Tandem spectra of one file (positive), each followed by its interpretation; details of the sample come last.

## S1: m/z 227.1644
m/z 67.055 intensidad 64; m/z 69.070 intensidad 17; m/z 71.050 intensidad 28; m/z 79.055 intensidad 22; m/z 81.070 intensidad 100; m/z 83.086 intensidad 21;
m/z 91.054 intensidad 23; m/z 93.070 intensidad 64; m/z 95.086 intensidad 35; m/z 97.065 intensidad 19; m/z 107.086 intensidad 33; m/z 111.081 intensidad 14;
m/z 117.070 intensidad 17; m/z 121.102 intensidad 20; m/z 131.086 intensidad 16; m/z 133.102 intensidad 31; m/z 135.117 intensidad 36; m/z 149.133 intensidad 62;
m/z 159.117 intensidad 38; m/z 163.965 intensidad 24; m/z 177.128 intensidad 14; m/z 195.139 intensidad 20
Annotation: Ion formula C13H23O3+; adduct and structure open. Elutes at 4.4 min.
Assigned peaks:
- m/z 195.139 C12H19O2+ (loss of CH4O)
- m/z 177.128 C12H17O+ (loss of CH6O2)
- m/z 159.117 C12H15+ (loss of CH8O3)
- m/z 149.133 C11H17+ (loss of C2H6O3)
- m/z 135.117 C10H15+ (loss of C3H8O3)
- m/z 133.102 C10H13+ (loss of C3H10O3)
- m/z 131.086 C10H11+ (loss of C3H12O3)
- m/z 121.102 C9H13+
- m/z 117.070 C9H9+
- m/z 111.081 C7H11O+
- m/z 107.086 C8H11+
- m/z 97.065 C6H9O+
- m/z 95.086 C7H11+
- m/z 93.070 C7H9+
- m/z 91.054 C7H7+
- m/z 83.086 C6H11+
- m/z 81.070 C6H9+
- m/z 79.055 C6H7+
- m/z 71.050 C4H7O+
- m/z 69.070 C5H9+
- m/z 67.055 C5H7+

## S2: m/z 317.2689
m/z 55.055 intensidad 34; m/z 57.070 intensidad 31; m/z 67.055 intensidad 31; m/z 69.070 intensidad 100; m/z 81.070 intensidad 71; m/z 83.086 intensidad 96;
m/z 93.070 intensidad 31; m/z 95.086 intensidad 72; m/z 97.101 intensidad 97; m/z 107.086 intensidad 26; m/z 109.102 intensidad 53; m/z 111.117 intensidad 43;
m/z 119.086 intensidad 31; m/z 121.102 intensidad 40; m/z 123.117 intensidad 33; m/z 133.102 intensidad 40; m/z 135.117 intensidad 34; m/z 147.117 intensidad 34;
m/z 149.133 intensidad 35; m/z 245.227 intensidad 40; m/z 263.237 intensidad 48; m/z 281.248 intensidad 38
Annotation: Ion C18H37O4+, likely [M+H]+ of C18H36O4; structure open. Elutes at 4.4 min.
Assigned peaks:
- m/z 281.248 C18H33O2+ (loss of 2 H2O)
- m/z 263.237 C18H31O+ (loss of 3 H2O)
- m/z 245.227 C18H29+ (loss of H8O4)
- m/z 149.133 C11H17+
- m/z 147.117 C11H15+
- m/z 135.117 C10H15+
- m/z 133.102 C10H13+
- m/z 123.117 C9H15+
- m/z 121.102 C9H13+
- m/z 119.086 C9H11+
- m/z 111.117 C8H15+
- m/z 109.102 C8H13+
- m/z 107.086 C8H11+
- m/z 97.101 C7H13+
- m/z 95.086 C7H11+
- m/z 93.070 C7H9+
- m/z 83.086 C6H11+
- m/z 81.070 C6H9+
- m/z 69.070 C5H9+
- m/z 67.055 C5H7+
- m/z 57.070 C4H9+
- m/z 55.055 C4H7+

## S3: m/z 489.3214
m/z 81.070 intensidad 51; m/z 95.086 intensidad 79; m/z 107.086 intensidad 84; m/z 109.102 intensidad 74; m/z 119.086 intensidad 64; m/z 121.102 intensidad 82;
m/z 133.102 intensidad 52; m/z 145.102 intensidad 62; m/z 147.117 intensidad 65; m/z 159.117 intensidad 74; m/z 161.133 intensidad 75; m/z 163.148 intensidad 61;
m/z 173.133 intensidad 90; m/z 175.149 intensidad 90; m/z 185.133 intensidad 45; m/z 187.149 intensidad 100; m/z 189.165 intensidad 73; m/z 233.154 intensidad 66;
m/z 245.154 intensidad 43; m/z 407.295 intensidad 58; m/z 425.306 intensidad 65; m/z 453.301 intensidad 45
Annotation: Ion C29H45O6+, likely [M+H]+ of C29H44O6; structure open. Elutes at 4.4 min.
Assigned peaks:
- m/z 453.301 C29H41O4+ (loss of 2 H2O)
- m/z 425.306 C28H41O3+ (loss of CH2O2 + H2O)
- m/z 407.295 C28H39O2+ (loss of CH6O4)
- m/z 245.154 C16H21O2+
- m/z 233.154 C15H21O2+
- m/z 189.165 C14H21+
- m/z 187.149 C14H19+
- m/z 185.133 C14H17+
- m/z 175.149 C13H19+
- m/z 173.133 C13H17+
- m/z 163.148 C12H19+
- m/z 161.133 C12H17+
- m/z 159.117 C12H15+
- m/z 147.117 C11H15+
- m/z 145.102 C11H13+
- m/z 133.102 C10H13+
- m/z 121.102 C9H13+
- m/z 119.086 C9H11+
- m/z 109.102 C8H13+
- m/z 107.086 C8H11+
- m/z 95.086 C7H11+
- m/z 81.070 C6H9+
Chance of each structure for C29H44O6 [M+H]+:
- CC1(C)CCC2(C(=O)O)CCC3=C(CCC4C3(C)CCC3C4(C)CC(O)C(O)C3(C)C(=O)O)C2C1: 0.16
- other: 0.84

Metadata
Sample origin: Mus musculus
Instrument: Q-Exactive
Preparation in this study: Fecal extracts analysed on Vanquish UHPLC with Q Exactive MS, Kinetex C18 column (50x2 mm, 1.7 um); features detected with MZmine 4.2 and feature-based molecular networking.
Material: feces
Genotype: Apoe knockout
Data set: ApoEKO IHC mousegut
